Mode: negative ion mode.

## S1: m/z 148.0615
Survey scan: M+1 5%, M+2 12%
(59.0135 138) [C2H3O2- (C3H7NO2 lost)],
(70.0298 756) [C3H4NO- (C2H6O3 lost)],
(72.0455 310) [C3H6NO- (C2H4O3 lost)],
(86.0253 178) [C3H4NO2- (C2H6O2 lost)],
(88.0406 299) [C3H6NO2- (C2H4O2 lost)],
(100.0404 197) [C4H6NO2- (CH4O2 lost)],
(120.0665 1000) [C4H10NO3- (CO lost)],
(130.0509 146) [C5H8NO3- (H2O lost)],
(148.0615 181) [C5H10NO4- (precursor)]
Interpretation: The ion is C5H10NO4-. (p = 1.00). Elutes at 21.3 min. Collision energy 40.

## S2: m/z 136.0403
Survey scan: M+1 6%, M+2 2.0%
(60.9325 28),
(92.0507 1000) [C6H6N- (CO2 lost)],
(93.0347 102) [C6H5O- (HNCO lost)],
(108.0451 179) [C6H6NO- (CO lost)],
(136.0406 260) [C7H6NO2- (precursor)]
Interpretation: C7H6NO2-; most likely C7H7NO2 as [M-H]-. No structure assigned. (p = 0.98). Elutes at 21.2 min. Collision energy 40.
Chance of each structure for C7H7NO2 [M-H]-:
  0.05 2-Aminobenzoic acid, Nc1ccccc1C(=O)O
  0.03 N-hydroxy-N-phenylformamide, O=CN(O)c1ccccc1
  0.03 4-aminobenzoic acid, Nc1ccc(C(=O)O)cc1
  0.89 none of these

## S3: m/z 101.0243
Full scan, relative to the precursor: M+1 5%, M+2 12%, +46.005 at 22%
(57.0345 731) [C3H5O- (CO2 lost)],
(58.0296 443),
(73.0298 373) [C3H5O2- (CO lost)],
(101.0244 1000) [C4H5O3- (precursor)]
Interpretation: C4H5O3-; most likely C4H6O3 as [M-H]-. No structure assigned. (p = 0.99). Elutes at 21.4 min. Collision energy 40.
Chance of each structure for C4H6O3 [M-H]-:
  0.26 2-Oxobutyric acid, CCC(=O)C(=O)O
  0.07 Methylmalonic acid semialdehyde, CC(C=O)C(=O)O
  0.67 none of these

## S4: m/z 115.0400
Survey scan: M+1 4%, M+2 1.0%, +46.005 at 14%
(59.0136 834) [C2H3O2- (C3H4O lost)],
(70.0448 168),
(71.0140 247) [C3H3O2- (C2H4O lost)],
(71.0504 924) [C4H7O- (CO2 lost)],
(73.0409 239),
(74.0249 270),
(80.0518 208),
(96.9543 197),
(115.0402 1000) [C5H7O3- (precursor)]
Interpretation: The ion is C5H7O3-. (p = 1.00). Elutes at 21.4 min. Collision energy 40.

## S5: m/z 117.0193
(53.9494 51),
(59.0136 670) [C2H3O2- (C2H2O2 lost)],
(71.0503 583),
(73.0296 1000) [C3H5O2- (CO2 lost)],
(74.0247 55),
(75.0089 257) [C2H3O3- (C2H2O lost)],
(87.0456 76),
(117.0192 253) [C4H5O4- (precursor)]
Interpretation: The ion is C4H5O4-. (p = 1.00). Elutes at 21.1 min. Collision energy 40.

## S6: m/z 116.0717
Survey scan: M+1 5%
(72.0456 31) [C3H6NO- (C2H4O lost)],
(73.0297 41) [C3H5O2- (C2H5N lost)],
(74.0247 47) [C2H4NO2- (C3H6 lost)],
(116.0717 1000) [C5H10NO2- (precursor)]
Interpretation: The ion is C5H10NO2-. Likely class: Carboxylic acids and derivatives. (p = 1.00). Elutes at 21.1 min. Collision energy 40.

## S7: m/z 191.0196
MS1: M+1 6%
(50.9590 33),
(57.0346 59) [C3H5O- (C3H2O6 lost)],
(59.0137 272) [C2H3O2- acetate or sugar cross-ring ion],
(85.0299 325) [C4H5O2- (C2H2O5 lost)],
(87.0090 483) [C3H3O3- (C3H4O4 lost)],
(89.0376 36),
(95.0087 40),
(111.0088 1000) [C5H3O3- (CH4O4 lost)],
(129.0201 52) [C5H5O4- (CH2O3 lost)],
(130.0869 53)
Interpretation: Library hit: Citric acid; C6H8O7; [M-H]-; O=C(O)CC(O)(CC(=O)O)C(=O)O. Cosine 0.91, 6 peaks. Elutes at 21.1 min. Collision energy 40.

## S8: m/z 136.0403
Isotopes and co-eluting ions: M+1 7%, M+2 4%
(59.9614 28),
(73.0334 28),
(92.0507 1000) [C6H6N- (CO2 lost)],
(93.0347 82) [C6H5O- (HNCO lost)],
(93.0459 36),
(93.0530 28),
(108.0455 117) [C6H6NO- (CO lost)],
(136.0403 277) [C7H6NO2- (precursor)]
Interpretation: C7H6NO2-; most likely C7H7NO2 as [M-H]-. No structure assigned. (p = 0.98). Elutes at 21.4 min. Collision energy 40.
Chance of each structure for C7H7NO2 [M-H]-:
  0.05 2-Aminobenzoic acid, Nc1ccccc1C(=O)O
  0.03 N-hydroxy-N-phenylformamide, O=CN(O)c1ccccc1
  0.03 4-aminobenzoic acid, Nc1ccc(C(=O)O)cc1
  0.89 none of these

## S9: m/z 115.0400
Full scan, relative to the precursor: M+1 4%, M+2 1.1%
(59.0136 430) [C2H3O2- (C3H4O lost)],
(66.0244 165),
(71.0139 188) [C3H3O2- (C2H4O lost)],
(71.0502 954) [C4H7O- (CO2 lost)],
(73.0408 202),
(74.0249 416),
(115.0396 1000) [C5H7O3- (precursor)]
Interpretation: The ion is C5H7O3-. (p = 1.00). Elutes at 21.0 min. Collision energy 40.

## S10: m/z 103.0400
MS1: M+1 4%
(57.0344 840) [C3H5O- (CH2O2 lost)],
(59.0137 759) [C2H3O2- (C2H4O lost)],
(73.0297 382) [C3H5O2- (CH2O lost)],
(85.0299 394) [C4H5O2- (H2O lost)],
(101.0245 176),
(103.0399 1000) [C4H7O3- (precursor)]
Interpretation: The ion is C4H7O3-. (p = 1.00). Elutes at 21.1 min. Collision energy 40.

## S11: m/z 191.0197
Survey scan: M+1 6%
(57.0343 51) [C3H5O- (C3H2O6 lost)],
(59.0137 250) [C2H3O2- acetate or sugar cross-ring ion],
(67.9010 33),
(75.0706 36),
(80.0843 32),
(80.8971 32),
(85.0298 267) [C4H5O2- (C2H2O5 lost)],
(87.0090 375) [C3H3O3- (C3H4O4 lost)],
(111.0087 1000) [C5H3O3- (CH4O4 lost)]
Interpretation: C6H8O7, seen as [M-H]-. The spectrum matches Citric acid, O=C(O)CC(O)(CC(=O)O)C(=O)O (MSI level 2). Class: Organic acids and derivatives / Carboxylic acids and derivatives. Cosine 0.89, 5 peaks. Elutes at 21.2 min. Collision energy 40.

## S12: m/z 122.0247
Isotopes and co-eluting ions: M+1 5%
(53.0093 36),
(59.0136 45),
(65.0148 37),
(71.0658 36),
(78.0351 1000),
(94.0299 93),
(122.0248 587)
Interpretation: Unknown. Elutes at 21.3 min. Collision energy 40.

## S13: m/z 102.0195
(57.0343 639),
(59.0137 695) [C2H3O2- (HNCO lost)],
(73.0295 241),
(74.0247 253) [C2H4NO2- (CO lost)],
(102.0198 1000) [C3H4NO3- (precursor)]
Interpretation: C3H4NO3-; most likely C3H5NO3 as [M-H]-. No structure assigned. (p = 0.97). Elutes at 21.3 min. Collision energy 40.

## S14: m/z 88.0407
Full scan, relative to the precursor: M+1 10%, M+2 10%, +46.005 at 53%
(51.0312 43),
(59.0136 91) [C2H3O2- (CH3N lost)],
(71.0139 343) [C3H3O2- (NH3 lost)],
(88.0406 1000) [C3H6NO2- (precursor)]
Interpretation: The ion is C3H6NO2-. (p = 0.95). Elutes at 21.1 min. Collision energy 40.

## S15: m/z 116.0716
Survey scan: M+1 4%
(73.0298 47) [C3H5O2- (C2H5N lost)],
(74.0247 49) [C2H4NO2- (C3H6 lost)],
(82.0345 28),
(94.9007 28),
(105.9295 26),
(116.0717 1000) [C5H10NO2- (precursor)]
Interpretation: The ion is C5H10NO2-. (p = 0.99). Elutes at 21.5 min. Collision energy 40.

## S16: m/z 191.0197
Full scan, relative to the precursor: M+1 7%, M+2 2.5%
(54.0239 32),
(57.0343 55) [C3H5O- (C3H2O6 lost)],
(59.0137 215) [C2H3O2- acetate or sugar cross-ring ion],
(73.0295 43),
(85.0298 368) [C4H5O2- (C2H2O5 lost)],
(87.0089 400) [C3H3O3- (C3H4O4 lost)],
(111.0087 1000) [C5H3O3- (CH4O4 lost)],
(130.0881 68),
(158.0482 42),
(166.9170 42)
Interpretation: Level 2: Citric acid | C6H8O7 | [M-H]- | C(=O)(O)C(O)(CC(=O)O)CC(=O)O. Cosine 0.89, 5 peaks. Elutes at 21.4 min. Collision energy 40.

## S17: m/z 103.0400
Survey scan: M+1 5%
(50.9411 58),
(57.0344 859) [C3H5O- (CH2O2 lost)],
(59.0137 1000) [C2H3O2- (C2H4O lost)],
(72.8899 66),
(73.0295 611) [C3H5O2- (CH2O lost)],
(85.0300 370) [C4H5O2- (H2O lost)],
(101.0243 171),
(103.0399 882) [C4H7O3- (precursor)]
Interpretation: The ion is C4H7O3-. (p = 1.00). Elutes at 21.4 min. Collision energy 40.

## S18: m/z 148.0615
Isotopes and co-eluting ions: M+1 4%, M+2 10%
(57.0607 85),
(59.0137 128) [C2H3O2- (C3H7NO2 lost)],
(70.0298 784) [C3H4NO- (C2H6O3 lost)],
(72.0456 151) [C3H6NO- (C2H4O3 lost)],
(86.0251 132) [C3H4NO2- (C2H6O2 lost)],
(88.0410 109) [C3H6NO2- (C2H4O2 lost)],
(89.0246 141) [C3H5O3- (C2H5NO lost)],
(120.0665 1000) [C4H10NO3- (CO lost)],
(148.0617 117) [C5H10NO4- (precursor)]
Interpretation: The ion is C5H10NO4-. (p = 1.00). Elutes at 21.1 min. Collision energy 40.

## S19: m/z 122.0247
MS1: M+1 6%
(78.0351 1000) [C5H4N- (CO2 lost)],
(94.0297 115) [C5H4NO- (CO lost)],
(122.0246 487) [C6H4NO2- (precursor)]
Interpretation: C6H4NO2-; most likely C6H5NO2 as [M-H]-. No structure assigned. Likely class: Pyridines and derivatives. (p = 0.99). Elutes at 21.1 min. Collision energy 40.
Chance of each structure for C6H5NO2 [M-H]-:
  0.18 nicotinic acid, O=C(O)c1cccnc1
  0.06 Isonicotinic acid, O=C(O)c1ccncc1
  0.04 3,4-didehydro-1,2-dihydropyridine-6-carboxylic acid, O=C(O)C1=CC#CCN1
  0.72 none of these

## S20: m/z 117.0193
(59.0137 788) [C2H3O2- (C2H2O2 lost)],
(71.0503 608),
(73.0296 1000) [C3H5O2- (CO2 lost)],
(74.0248 98),
(75.0088 340) [C2H3O3- (C2H2O lost)],
(82.0194 64),
(82.0551 77),
(99.0087 87) [C4H3O3- (H2O lost)],
(117.0193 275) [C4H5O4- (precursor)]
Interpretation: The ion is C4H5O4-. (p = 1.00). Elutes at 21.3 min. Collision energy 40.

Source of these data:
Species: Mus musculus
Acquired on: Thermo Q Exactive Orbitrap
Study design: Untargeted metabolomics of mouse tumor antigen-specific OT-1 T cells with chronic ATF4 expression, comparing two genotypes with four biological replicates each. The study examines how sustained ATF4 activity alters T cell mitochondrial and TCA cycle metabolism.
Material: T cells
Extract: 80% methanol
Sample: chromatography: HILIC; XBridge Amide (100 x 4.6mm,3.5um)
